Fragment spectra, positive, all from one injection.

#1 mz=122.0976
{79.054, 2} C6H7+ (C2H5N lost)
{82.065, 3} C5H8N+ (C3H4 lost)
{106.065, 5} C7H8N+ (CH4 lost)
{107.073, 12}
{108.077, 1}
{120.081, 2}
{122.097, 100} precursor
Interpretation: C8H12N+; most likely C8H11N as [M+H]+. No structure assigned. Confidence 0.91. tR 23.6 min.
Chance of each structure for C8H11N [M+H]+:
- 2,4,6-Trimethylpyridine, Cc1cc(C)nc(C)c1 34%
- 2,3,6-trimethylpyridine, Cc1ccc(C)c(C)n1 3%
- not listed 63%

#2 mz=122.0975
{79.054, 2} C6H7+ (C2H5N lost)
{82.065, 3} C5H8N+ (C3H4 lost)
{106.065, 5} C7H8N+ (CH4 lost)
{107.073, 11}
{120.081, 1}
{122.097, 100} precursor
Interpretation: C8H12N+; most likely C8H11N as [M+H]+. No structure assigned. Confidence 0.91. tR 23.7 min.
Chance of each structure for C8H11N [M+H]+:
- 2,4,6-Trimethylpyridine, Cc1cc(C)nc(C)c1 34%
- 2,3,6-trimethylpyridine, Cc1ccc(C)c(C)n1 3%
- not listed 63%

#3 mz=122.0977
{79.054, 1} C6H7+ (C2H5N lost)
{82.065, 4} C5H8N+ (C3H4 lost)
{106.065, 6} C7H8N+ (CH4 lost)
{107.073, 13}
{108.076, 1}
{120.081, 2}
{122.097, 100} precursor
Interpretation: C8H12N+; most likely C8H11N as [M+H]+. No structure assigned. Confidence 0.91. tR 23.8 min.
Chance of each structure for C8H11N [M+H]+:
- 2,4,6-Trimethylpyridine, Cc1cc(C)nc(C)c1 34%
- 2,3,6-trimethylpyridine, Cc1ccc(C)c(C)n1 3%
- not listed 63%

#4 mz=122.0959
{79.054, 1} C6H7+ (C2H5N lost)
{82.065, 3} C5H8N+ (C3H4 lost)
{106.065, 4} C7H8N+ (CH4 lost)
{107.073, 11}
{108.076, 1}
{120.081, 1}
{122.097, 100} precursor
Interpretation: C8H12N+; most likely C8H11N as [M+H]+. No structure assigned. Likely class: Pyridines and derivatives. Confidence 0.91. tR 23.8 min.
Chance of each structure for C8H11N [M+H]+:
- 2,4,6-Trimethylpyridine, Cc1cc(C)nc(C)c1 34%
- 2,3,6-trimethylpyridine, Cc1ccc(C)c(C)n1 3%
- not listed 63%

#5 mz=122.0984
{79.054, 2} C6H7+ (C2H5N lost)
{82.065, 3} C5H8N+ (C3H4 lost)
{106.065, 5} C7H8N+ (CH4 lost)
{107.073, 12}
{108.076, 1}
{120.081, 1}
{122.097, 100} precursor
Interpretation: C8H12N+; most likely C8H11N as [M+H]+. No structure assigned. Confidence 0.91. tR 24.0 min.
Chance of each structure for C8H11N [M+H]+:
- 2,4,6-Trimethylpyridine, Cc1cc(C)nc(C)c1 34%
- 2,3,6-trimethylpyridine, Cc1ccc(C)c(C)n1 3%
- not listed 63%

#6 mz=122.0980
{79.055, 1} C6H7+ (C2H5N lost)
{82.065, 2} C5H8N+ (C3H4 lost)
{106.066, 5} C7H8N+ (CH4 lost)
{107.073, 12}
{108.077, 1}
{120.081, 2}
{122.097, 100} precursor
Interpretation: C8H12N+; most likely C8H11N as [M+H]+. No structure assigned. Confidence 0.91. tR 24.1 min.
Chance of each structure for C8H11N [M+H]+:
- 2,4,6-Trimethylpyridine, Cc1cc(C)nc(C)c1 34%
- 2,3,6-trimethylpyridine, Cc1ccc(C)c(C)n1 3%
- not listed 63%

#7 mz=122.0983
{79.054, 2} C6H7+ (C2H5N lost)
{82.065, 3} C5H8N+ (C3H4 lost)
{106.065, 5} C7H8N+ (CH4 lost)
{107.073, 11}
{108.076, 1}
{122.097, 100} precursor
Interpretation: C8H12N+; most likely C8H11N as [M+H]+. No structure assigned. Confidence 0.91. tR 24.2 min.
Chance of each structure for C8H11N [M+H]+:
- 2,4,6-Trimethylpyridine, Cc1cc(C)nc(C)c1 34%
- 2,3,6-trimethylpyridine, Cc1ccc(C)c(C)n1 3%
- not listed 63%

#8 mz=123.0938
{79.054, 1} C6H7+ (CH4N2 lost)
{82.065, 5} C5H8N+ (C2H3N lost)
{106.065, 6} C7H8N+ (NH3 lost)
{107.073, 15}
{120.081, 1}
{121.089, 6}
{123.092, 100}
Interpretation: The ion is C7H11N2+. Confidence 0.90. tR 24.2 min.

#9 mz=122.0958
{79.054, 2} C6H7+ (C2H5N lost)
{82.065, 3} C5H8N+ (C3H4 lost)
{106.065, 5} C7H8N+ (CH4 lost)
{107.073, 13}
{108.076, 1}
{120.081, 1}
{122.097, 100} precursor
Interpretation: C8H12N+; most likely C8H11N as [M+H]+. No structure assigned. Confidence 0.91. tR 24.3 min.
Chance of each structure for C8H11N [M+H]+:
- 2,4,6-Trimethylpyridine, Cc1cc(C)nc(C)c1 34%
- 2,3,6-trimethylpyridine, Cc1ccc(C)c(C)n1 3%
- not listed 63%

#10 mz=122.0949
{79.054, 2} C6H7+ (C2H5N lost)
{82.065, 3} C5H8N+ (C3H4 lost)
{106.065, 6} C7H8N+ (CH4 lost)
{107.073, 12}
{120.080, 1}
{122.097, 100} precursor
Interpretation: C8H12N+; most likely C8H11N as [M+H]+. No structure assigned. Confidence 0.91. tR 24.4 min.
Chance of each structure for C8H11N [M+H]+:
- 2,4,6-Trimethylpyridine, Cc1cc(C)nc(C)c1 34%
- 2,3,6-trimethylpyridine, Cc1ccc(C)c(C)n1 3%
- not listed 63%

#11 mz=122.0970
{77.039, 1} C6H5+ (C2H7N lost)
{79.054, 2} C6H7+ (C2H5N lost)
{82.065, 2} C5H8N+ (C3H4 lost)
{106.065, 5} C7H8N+ (CH4 lost)
{107.073, 12}
{108.077, 1}
{120.081, 1}
{122.097, 100} precursor
Interpretation: C8H12N+; most likely C8H11N as [M+H]+. No structure assigned. Confidence 0.91. tR 24.6 min.
Chance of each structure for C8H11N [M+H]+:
- 2,4,6-Trimethylpyridine, Cc1cc(C)nc(C)c1 34%
- 2,3,6-trimethylpyridine, Cc1ccc(C)c(C)n1 3%
- not listed 63%

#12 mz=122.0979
{79.054, 2} C6H7+ (C2H5N lost)
{82.065, 2} C5H8N+ (C3H4 lost)
{106.066, 4} C7H8N+ (CH4 lost)
{107.073, 12}
{108.076, 1}
{120.081, 1}
{122.097, 100} precursor
Interpretation: C8H12N+; most likely C8H11N as [M+H]+. No structure assigned. Likely class: Pyridines and derivatives. Confidence 0.91. tR 24.9 min.
Chance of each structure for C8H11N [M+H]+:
- 2,4,6-Trimethylpyridine, Cc1cc(C)nc(C)c1 34%
- 2,3,6-trimethylpyridine, Cc1ccc(C)c(C)n1 3%
- not listed 63%

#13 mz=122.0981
{77.039, 1} C6H5+ (C2H7N lost)
{79.054, 1} C6H7+ (C2H5N lost)
{82.065, 3} C5H8N+ (C3H4 lost)
{94.065, 1} C6H8N+ (C2H4 lost)
{106.065, 6} C7H8N+ (CH4 lost)
{107.073, 12}
{120.081, 2}
{122.097, 100} precursor
Interpretation: C8H12N+; most likely C8H11N as [M+H]+. No structure assigned. Likely class: Pyridines and derivatives. Confidence 0.91. tR 24.9 min.
Chance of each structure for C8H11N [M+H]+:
- 2,4,6-Trimethylpyridine, Cc1cc(C)nc(C)c1 34%
- 2,3,6-trimethylpyridine, Cc1ccc(C)c(C)n1 3%
- not listed 63%

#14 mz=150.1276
{121.089, 10}
{134.097, 5} C9H12N+ (CH4 lost)
{135.105, 42}
{136.107, 7}
{148.112, 11}
{150.128, 100} precursor
Interpretation: The ion is C10H16N+. Confidence 0.99. tR 25.1 min.

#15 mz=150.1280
{121.089, 9}
{134.096, 5} C9H12N+ (CH4 lost)
{135.104, 45}
{136.107, 5}
{148.113, 8}
{150.128, 100} precursor
Interpretation: The ion is C10H16N+. Confidence 0.99. tR 25.2 min.

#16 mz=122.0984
{79.055, 1} C6H7+ (C2H5N lost)
{82.065, 3} C5H8N+ (C3H4 lost)
{106.065, 5} C7H8N+ (CH4 lost)
{107.073, 12}
{108.076, 1}
{120.081, 2}
{122.097, 100} precursor
Interpretation: C8H12N+; most likely C8H11N as [M+H]+. No structure assigned. Confidence 0.91. tR 25.2 min.
Chance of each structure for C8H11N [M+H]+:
- 2,4,6-Trimethylpyridine, Cc1cc(C)nc(C)c1 34%
- 2,3,6-trimethylpyridine, Cc1ccc(C)c(C)n1 3%
- not listed 63%

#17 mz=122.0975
{79.054, 1} C6H7+ (C2H5N lost)
{82.065, 3} C5H8N+ (C3H4 lost)
{106.065, 6} C7H8N+ (CH4 lost)
{107.073, 12}
{108.076, 1}
{120.081, 1}
{122.097, 100} precursor
Interpretation: C8H12N+; most likely C8H11N as [M+H]+. No structure assigned. Likely class: Pyridines and derivatives. Confidence 0.91. tR 25.3 min.
Chance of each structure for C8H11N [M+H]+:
- 2,4,6-Trimethylpyridine, Cc1cc(C)nc(C)c1 34%
- 2,3,6-trimethylpyridine, Cc1ccc(C)c(C)n1 3%
- not listed 63%

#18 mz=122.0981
{79.054, 2} C6H7+ (C2H5N lost)
{82.065, 3} C5H8N+ (C3H4 lost)
{106.066, 5} C7H8N+ (CH4 lost)
{107.073, 11}
{108.076, 1}
{120.082, 1}
{122.097, 100} precursor
Interpretation: C8H12N+; most likely C8H11N as [M+H]+. No structure assigned. Confidence 0.91. tR 25.3 min.
Chance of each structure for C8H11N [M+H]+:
- 2,4,6-Trimethylpyridine, Cc1cc(C)nc(C)c1 34%
- 2,3,6-trimethylpyridine, Cc1ccc(C)c(C)n1 3%
- not listed 63%

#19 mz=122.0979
{77.039, 1} C6H5+ (C2H7N lost)
{79.054, 2} C6H7+ (C2H5N lost)
{82.065, 3} C5H8N+ (C3H4 lost)
{94.065, 1} C6H8N+ (C2H4 lost)
{106.065, 6} C7H8N+ (CH4 lost)
{107.073, 13}
{108.077, 1}
{120.081, 1}
{122.097, 100} precursor
Interpretation: C8H12N+; most likely C8H11N as [M+H]+. No structure assigned. Confidence 0.91. tR 25.4 min.
Chance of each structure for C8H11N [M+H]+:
- 2,4,6-Trimethylpyridine, Cc1cc(C)nc(C)c1 34%
- 2,3,6-trimethylpyridine, Cc1ccc(C)c(C)n1 3%
- not listed 63%

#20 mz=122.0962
{79.054, 1} C6H7+ (C2H5N lost)
{82.065, 2} C5H8N+ (C3H4 lost)
{106.065, 5} C7H8N+ (CH4 lost)
{107.073, 14}
{108.076, 1}
{120.081, 2}
{122.097, 100} precursor
Interpretation: C8H12N+; most likely C8H11N as [M+H]+. No structure assigned. Likely class: Pyridines and derivatives. Confidence 0.91. tR 25.5 min.
Chance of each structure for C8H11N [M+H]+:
- 2,4,6-Trimethylpyridine, Cc1cc(C)nc(C)c1 34%
- 2,3,6-trimethylpyridine, Cc1ccc(C)c(C)n1 3%
- not listed 63%

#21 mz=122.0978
{79.054, 2} C6H7+ (C2H5N lost)
{81.070, 1} C6H9+ (C2H3N lost)
{82.065, 3} C5H8N+ (C3H4 lost)
{106.066, 5} C7H8N+ (CH4 lost)
{107.073, 11}
{108.076, 1}
{120.081, 1}
{122.097, 100} precursor
Interpretation: C8H12N+; most likely C8H11N as [M+H]+. No structure assigned. Confidence 0.91. tR 25.5 min.
Chance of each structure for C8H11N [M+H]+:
- 2,4,6-Trimethylpyridine, Cc1cc(C)nc(C)c1 34%
- 2,3,6-trimethylpyridine, Cc1ccc(C)c(C)n1 3%
- not listed 63%

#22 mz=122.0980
{77.039, 1} C6H5+ (C2H7N lost)
{79.055, 2} C6H7+ (C2H5N lost)
{82.065, 2} C5H8N+ (C3H4 lost)
{106.065, 5} C7H8N+ (CH4 lost)
{107.073, 11}
{108.076, 1}
{120.081, 1}
{122.097, 100} precursor
Interpretation: C8H12N+; most likely C8H11N as [M+H]+. No structure assigned. Confidence 0.91. tR 25.6 min.
Chance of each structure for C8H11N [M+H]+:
- 2,4,6-Trimethylpyridine, Cc1cc(C)nc(C)c1 34%
- 2,3,6-trimethylpyridine, Cc1ccc(C)c(C)n1 3%
- not listed 63%

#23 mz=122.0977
{77.039, 1} C6H5+ (C2H7N lost)
{79.054, 1} C6H7+ (C2H5N lost)
{82.065, 2} C5H8N+ (C3H4 lost)
{106.065, 5} C7H8N+ (CH4 lost)
{107.073, 13}
{108.077, 1}
{120.081, 1}
{122.097, 100} precursor
Interpretation: C8H12N+; most likely C8H11N as [M+H]+. No structure assigned. Confidence 0.91. tR 25.7 min.
Chance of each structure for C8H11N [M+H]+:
- 2,4,6-Trimethylpyridine, Cc1cc(C)nc(C)c1 34%
- 2,3,6-trimethylpyridine, Cc1ccc(C)c(C)n1 3%
- not listed 63%

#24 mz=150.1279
{121.089, 9}
{134.096, 5} C9H12N+ (CH4 lost)
{135.105, 51}
{148.112, 12}
{150.128, 100} precursor
Interpretation: The ion is C10H16N+. Confidence 0.99. tR 25.8 min.

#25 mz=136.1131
{106.065, 4} C7H8N+ (C2H6 lost)
{120.081, 6} C8H10N+ (CH4 lost)
{121.089, 39}
{122.084, 5}
{134.096, 12}
{136.112, 100} precursor
Interpretation: The ion is C9H14N+. Confidence 1.00. tR 25.9 min.

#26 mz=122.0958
{77.039, 1} C6H5+ (C2H7N lost)
{79.054, 1} C6H7+ (C2H5N lost)
{82.065, 3} C5H8N+ (C3H4 lost)
{106.065, 5} C7H8N+ (CH4 lost)
{107.073, 11}
{120.081, 1}
{122.097, 100} precursor
Interpretation: C8H12N+; most likely C8H11N as [M+H]+. No structure assigned. Likely class: Pyridines and derivatives. Confidence 0.91. tR 25.9 min.
Chance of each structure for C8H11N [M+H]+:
- 2,4,6-Trimethylpyridine, Cc1cc(C)nc(C)c1 34%
- 2,3,6-trimethylpyridine, Cc1ccc(C)c(C)n1 3%
- not listed 63%

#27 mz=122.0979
{77.039, 1} C6H5+ (C2H7N lost)
{79.054, 2} C6H7+ (C2H5N lost)
{82.065, 2} C5H8N+ (C3H4 lost)
{106.065, 5} C7H8N+ (CH4 lost)
{107.073, 13}
{120.081, 1}
{122.097, 100} precursor
Interpretation: C8H12N+; most likely C8H11N as [M+H]+. No structure assigned. Confidence 0.91. tR 25.9 min.
Chance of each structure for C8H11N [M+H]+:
- 2,4,6-Trimethylpyridine, Cc1cc(C)nc(C)c1 34%
- 2,3,6-trimethylpyridine, Cc1ccc(C)c(C)n1 3%
- not listed 63%

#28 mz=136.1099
{120.081, 6} C8H10N+ (CH4 lost)
{121.089, 38}
{122.092, 5}
{134.096, 9}
{136.112, 100} precursor
Interpretation: The ion is C9H14N+. Confidence 0.92. tR 26.0 min.

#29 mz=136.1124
{120.081, 5} C8H10N+ (CH4 lost)
{121.089, 39}
{122.084, 4}
{122.092, 5}
{134.096, 10}
{136.112, 100} precursor
Interpretation: The ion is C9H14N+. Confidence 1.00. tR 26.0 min.

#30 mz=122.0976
{77.039, 1} C6H5+ (C2H7N lost)
{79.054, 1} C6H7+ (C2H5N lost)
{82.065, 3} C5H8N+ (C3H4 lost)
{106.065, 6} C7H8N+ (CH4 lost)
{107.073, 12}
{108.077, 1}
{120.081, 1}
{122.097, 100} precursor
Interpretation: C8H12N+; most likely C8H11N as [M+H]+. No structure assigned. Confidence 0.91. tR 26.2 min.
Chance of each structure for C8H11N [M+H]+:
- 2,4,6-Trimethylpyridine, Cc1cc(C)nc(C)c1 34%
- 2,3,6-trimethylpyridine, Cc1ccc(C)c(C)n1 3%
- not listed 63%

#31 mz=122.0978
{79.054, 1} C6H7+ (C2H5N lost)
{82.065, 2} C5H8N+ (C3H4 lost)
{106.065, 5} C7H8N+ (CH4 lost)
{107.073, 11}
{120.081, 2}
{122.097, 100} precursor
Interpretation: C8H12N+; most likely C8H11N as [M+H]+. No structure assigned. Confidence 0.91. tR 26.2 min.
Chance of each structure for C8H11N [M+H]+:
- 2,4,6-Trimethylpyridine, Cc1cc(C)nc(C)c1 34%
- 2,3,6-trimethylpyridine, Cc1ccc(C)c(C)n1 3%
- not listed 63%

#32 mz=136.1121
{120.081, 4} C8H10N+ (CH4 lost)
{121.089, 41}
{122.084, 6}
{134.097, 9}
{136.112, 100} precursor
Interpretation: The ion is C9H14N+. Likely class: Pyridines and derivatives. Confidence 1.00. tR 26.2 min.

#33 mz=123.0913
{77.039, 1} C6H5+ (CH6N2 lost)
{79.054, 2} C6H7+ (CH4N2 lost)
{82.065, 4} C5H8N+ (C2H3N lost)
{103.955, 1}
{106.065, 6} C7H8N+ (NH3 lost)
{107.073, 14}
{108.076, 1}
{120.081, 1}
{121.089, 5}
{123.092, 100}
Interpretation: The ion is C7H11N2+. Confidence 0.91. tR 26.3 min.

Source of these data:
Sample origin: Pseudomonas aeruginosa
Acquired on: maXis
Method: positive mode MS/MS, maXis
Strain: PA14
Dataset: Pseudomonas aeruginosa pooled metabolite extracts
Keywords: Pseudomonas aeruginosa
Accession: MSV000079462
